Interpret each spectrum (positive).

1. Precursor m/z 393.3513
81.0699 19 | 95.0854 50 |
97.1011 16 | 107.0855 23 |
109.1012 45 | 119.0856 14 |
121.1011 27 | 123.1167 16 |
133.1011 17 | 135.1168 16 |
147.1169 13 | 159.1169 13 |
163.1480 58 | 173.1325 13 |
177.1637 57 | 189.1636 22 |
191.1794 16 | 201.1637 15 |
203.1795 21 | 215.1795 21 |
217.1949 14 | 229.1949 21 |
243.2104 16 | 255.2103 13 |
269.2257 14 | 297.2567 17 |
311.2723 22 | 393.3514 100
Ion formula C29H45+; adduct and structure open. Retention 7.9 min.
Peaks:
81.0699 = C6H9+
95.0854 = C7H11+
97.1011 = C7H13+
107.0855 = C8H11+
109.1012 = C8H13+
119.0856 = C9H11+
121.1011 = C9H13+
123.1167 = C9H15+
133.1011 = C10H13+
135.1168 = C10H15+
147.1169 = C11H15+
159.1169 = C12H15+
163.1480 = C12H19+
173.1325 = C13H17+
177.1637 = C13H21+
189.1636 = C14H21+
191.1794 = C14H23+
201.1637 = C15H21+
203.1795 = C15H23+
215.1795 = C16H23+
217.1949 = C16H25+
229.1949 = C17H25+
243.2104 = C18H27+
255.2103 = C19H27+
269.2257 = C20H29+
297.2567 = C22H33+ loss of C7H12
311.2723 = C23H35+ loss of C6H10
393.3514 = C29H45+ (precursor)

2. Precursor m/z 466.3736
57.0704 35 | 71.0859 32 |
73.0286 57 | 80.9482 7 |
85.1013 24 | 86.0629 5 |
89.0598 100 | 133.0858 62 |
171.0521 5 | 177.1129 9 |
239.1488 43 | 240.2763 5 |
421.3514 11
Ion C24H52NO7+, likely [M+NH4]+ of C24H48O7; structure open. Class: Carboxylic acids and derivatives. Retention 7.9 min.
Peaks:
57.0704 = C4H9+
71.0859 = C5H11+
73.0286 = C3H5O2+
85.1013 = C6H13+
239.1488 = C10H23O6+
421.3514 = C23H49O6+ loss of CH3NO
Candidates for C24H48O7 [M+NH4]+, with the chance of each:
0.07 CCCCCCCCCCCCCC(=O)OCCOCCOCCOCCOCCO
0.07 CCCCCCCCCCCCCOCCOCCOCCOCCOCCOC=O (in silico)
0.04 CCCCCCCCCCCCOCCOCCOCCOCCOCCOC(C)=O
0.82 none of these

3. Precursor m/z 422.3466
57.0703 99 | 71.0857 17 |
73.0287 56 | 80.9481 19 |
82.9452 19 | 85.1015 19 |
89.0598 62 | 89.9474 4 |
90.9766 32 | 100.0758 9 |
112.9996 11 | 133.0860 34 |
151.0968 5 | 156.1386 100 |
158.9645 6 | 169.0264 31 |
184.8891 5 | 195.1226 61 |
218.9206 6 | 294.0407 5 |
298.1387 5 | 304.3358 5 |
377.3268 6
Ion formula C22H48NO6+; adduct and structure open. Class: Carboxylic acids and derivatives. Retention 8.0 min.
Peaks:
57.0703 = C4H9+
71.0857 = C5H11+
73.0287 = C3H5O2+
85.1015 = C6H13+
151.0968 = C6H15O4+
156.1386 = C9H18NO+
195.1226 = C8H19O5+
377.3268 = C21H45O5+ loss of CH3NO

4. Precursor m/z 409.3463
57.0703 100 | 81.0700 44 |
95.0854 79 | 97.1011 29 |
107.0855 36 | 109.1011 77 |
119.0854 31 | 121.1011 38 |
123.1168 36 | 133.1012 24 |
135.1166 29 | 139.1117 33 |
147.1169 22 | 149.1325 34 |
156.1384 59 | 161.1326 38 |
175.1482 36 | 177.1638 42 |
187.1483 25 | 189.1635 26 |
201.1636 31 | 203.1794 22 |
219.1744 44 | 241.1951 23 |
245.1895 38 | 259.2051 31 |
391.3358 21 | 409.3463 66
Ion formula C29H45O+; adduct and structure open. Retention 8.0 min.
Peaks:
57.0703 = C4H9+
81.0700 = C6H9+
95.0854 = C7H11+
97.1011 = C7H13+
107.0855 = C8H11+
109.1011 = C8H13+
119.0854 = C9H11+
121.1011 = C9H13+
123.1168 = C9H15+
133.1012 = C10H13+
135.1166 = C10H15+
139.1117 = C9H15O+
147.1169 = C11H15+
149.1325 = C11H17+
161.1326 = C12H17+
175.1482 = C13H19+
177.1638 = C13H21+
187.1483 = C14H19+
189.1635 = C14H21+
201.1636 = C15H21+
203.1794 = C15H23+
219.1744 = C15H23O+
241.1951 = C18H25+
245.1895 = C17H25O+
259.2051 = C18H27O+
391.3358 = C29H43+ loss of H2O
409.3463 = C29H45O+ (precursor)

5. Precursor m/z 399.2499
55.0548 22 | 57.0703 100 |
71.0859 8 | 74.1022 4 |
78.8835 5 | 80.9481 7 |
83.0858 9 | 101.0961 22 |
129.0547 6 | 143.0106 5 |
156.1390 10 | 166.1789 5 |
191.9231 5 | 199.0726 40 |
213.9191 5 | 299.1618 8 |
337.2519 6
Best structure, with high confidence: Tri(butoxyethyl)phosphate, CCCCOCCOP(=O)(OCCOCCCC)OCCOCCCC (C18H39O7P, [M+H]+). Retention 8.1 min.
Peaks:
55.0548 = C4H7+
57.0703 = C4H9+ (*CCCC)
71.0859 = C5H11+
83.0858 = C6H11+
101.0961 = C6H13O+ (*CCOCCCC)
129.0547 = C6H9O3+
143.0106 = C2H8O5P+
199.0726 = C6H16O5P+
299.1618 = C12H28O6P+ (*OP(=O)(OCCOCCCC)OCCOCCCC)
337.2519 = C17H38O4P+ loss of CH2O3
Candidates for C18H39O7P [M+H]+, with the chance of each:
0.92 Tri(butoxyethyl)phosphate, CCCCOCCOP(=O)(OCCOCCCC)OCCOCCCC
0.08 none of these

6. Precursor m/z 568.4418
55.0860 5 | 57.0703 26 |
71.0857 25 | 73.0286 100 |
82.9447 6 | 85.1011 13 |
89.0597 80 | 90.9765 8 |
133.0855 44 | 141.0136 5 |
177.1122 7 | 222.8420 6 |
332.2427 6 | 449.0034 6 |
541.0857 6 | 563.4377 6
Ion C29H62NO9+, likely [M+NH4]+ of C29H58O9; structure open. Retention 8.2 min.
Peaks:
57.0703 = C4H9+
71.0857 = C5H11+
73.0286 = C3H5O2+
85.1011 = C6H13+
89.0597 = C4H9O2+
133.0855 = C6H13O3+
177.1122 = C8H17O4+

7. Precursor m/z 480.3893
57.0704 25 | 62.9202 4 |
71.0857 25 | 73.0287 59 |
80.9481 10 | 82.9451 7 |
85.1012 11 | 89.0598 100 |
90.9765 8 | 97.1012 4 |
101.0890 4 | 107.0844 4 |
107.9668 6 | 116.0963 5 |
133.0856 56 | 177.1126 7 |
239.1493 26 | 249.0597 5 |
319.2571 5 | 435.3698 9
Ion C25H54NO7+, likely [M+NH4]+ of C25H50O7; structure open. Class: Carboxylic acids and derivatives. Retention 8.3 min.
Peaks:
57.0704 = C4H9+
71.0857 = C5H11+
73.0287 = C3H5O2+
85.1012 = C6H13+
239.1493 = C10H23O6+
435.3698 = C24H51O6+ loss of CH3NO
Candidates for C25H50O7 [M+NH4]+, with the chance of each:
0.11 CCCCCCCCCCCCCCOCCOCCOCCOCCOCCOC=O (in silico)
0.05 CCCCCCCCCCCCCOCCOCCOCCOCCOCCOC(C)=O
0.84 none of these

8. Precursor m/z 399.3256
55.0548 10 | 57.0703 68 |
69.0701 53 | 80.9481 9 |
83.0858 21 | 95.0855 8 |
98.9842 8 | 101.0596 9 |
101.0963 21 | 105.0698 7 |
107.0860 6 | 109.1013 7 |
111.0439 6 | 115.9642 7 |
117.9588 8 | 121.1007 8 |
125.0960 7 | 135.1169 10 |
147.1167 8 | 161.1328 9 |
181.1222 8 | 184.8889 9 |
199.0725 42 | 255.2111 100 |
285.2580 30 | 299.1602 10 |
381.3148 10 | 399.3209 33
Ion formula C27H43O2+; adduct and structure open. Retention 8.3 min.
Peaks:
55.0548 = C4H7+
57.0703 = C4H9+
69.0701 = C5H9+
83.0858 = C6H11+
95.0855 = C7H11+
101.0596 = C5H9O2+
101.0963 = C6H13O+
105.0698 = C8H9+
107.0860 = C8H11+
109.1013 = C8H13+
111.0439 = C6H7O2+
121.1007 = C9H13+
125.0960 = C8H13O+
135.1169 = C10H15+
147.1167 = C11H15+
161.1328 = C12H17+
181.1222 = C11H17O2+
255.2111 = C19H27+
285.2580 = C21H33+
381.3148 = C27H41O+ loss of H2O

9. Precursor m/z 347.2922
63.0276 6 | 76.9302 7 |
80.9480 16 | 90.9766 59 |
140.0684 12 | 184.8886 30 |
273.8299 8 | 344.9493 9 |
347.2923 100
No annotation. Retention 8.3 min.

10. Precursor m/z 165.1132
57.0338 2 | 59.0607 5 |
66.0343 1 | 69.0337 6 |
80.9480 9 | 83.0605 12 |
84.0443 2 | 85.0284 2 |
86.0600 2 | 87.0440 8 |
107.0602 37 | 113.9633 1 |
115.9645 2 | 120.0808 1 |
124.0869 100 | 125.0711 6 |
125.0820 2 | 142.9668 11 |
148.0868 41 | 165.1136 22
Ion formula C8H13N4+; adduct and structure open. Retention 8.4 min.
Peaks:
59.0607 = C2H7N2+
83.0605 = C4H7N2+ loss of C4H6N2
107.0602 = C6H7N2+ loss of C2H6N2
124.0869 = C6H10N3+ loss of C2H3N
148.0868 = C8H10N3+ loss of NH3
165.1136 = C8H13N4+ (precursor)

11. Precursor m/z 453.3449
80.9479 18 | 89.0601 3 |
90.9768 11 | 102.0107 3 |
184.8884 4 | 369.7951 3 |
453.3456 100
No confident match or formula. Retention 8.5 min.

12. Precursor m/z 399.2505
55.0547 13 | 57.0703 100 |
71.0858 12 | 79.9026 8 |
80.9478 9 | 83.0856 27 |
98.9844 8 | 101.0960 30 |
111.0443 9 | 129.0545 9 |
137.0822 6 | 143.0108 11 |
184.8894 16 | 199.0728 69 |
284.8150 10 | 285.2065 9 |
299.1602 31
Ion formula C18H40O7P+; adduct and structure open. Class: Organic phosphoric acids and derivatives. Retention 8.6 min.
Peaks:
55.0547 = C4H7+
57.0703 = C4H9+
71.0858 = C5H11+
83.0856 = C6H11+
98.9844 = H4O4P+
101.0960 = C6H13O+
111.0443 = C6H7O2+
129.0545 = C6H9O3+
143.0108 = C2H8O5P+
199.0728 = C6H16O5P+
285.2065 = C16H29O4+
299.1602 = C12H28O6P+

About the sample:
Source: Mus musculus
MS platform: Q Exactive
Preparation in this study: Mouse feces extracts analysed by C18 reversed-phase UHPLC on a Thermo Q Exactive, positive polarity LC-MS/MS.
Sample: genotype: wild type; medium: normal chow diet; material: feces
Data set: SEED - Fpr1
Tags: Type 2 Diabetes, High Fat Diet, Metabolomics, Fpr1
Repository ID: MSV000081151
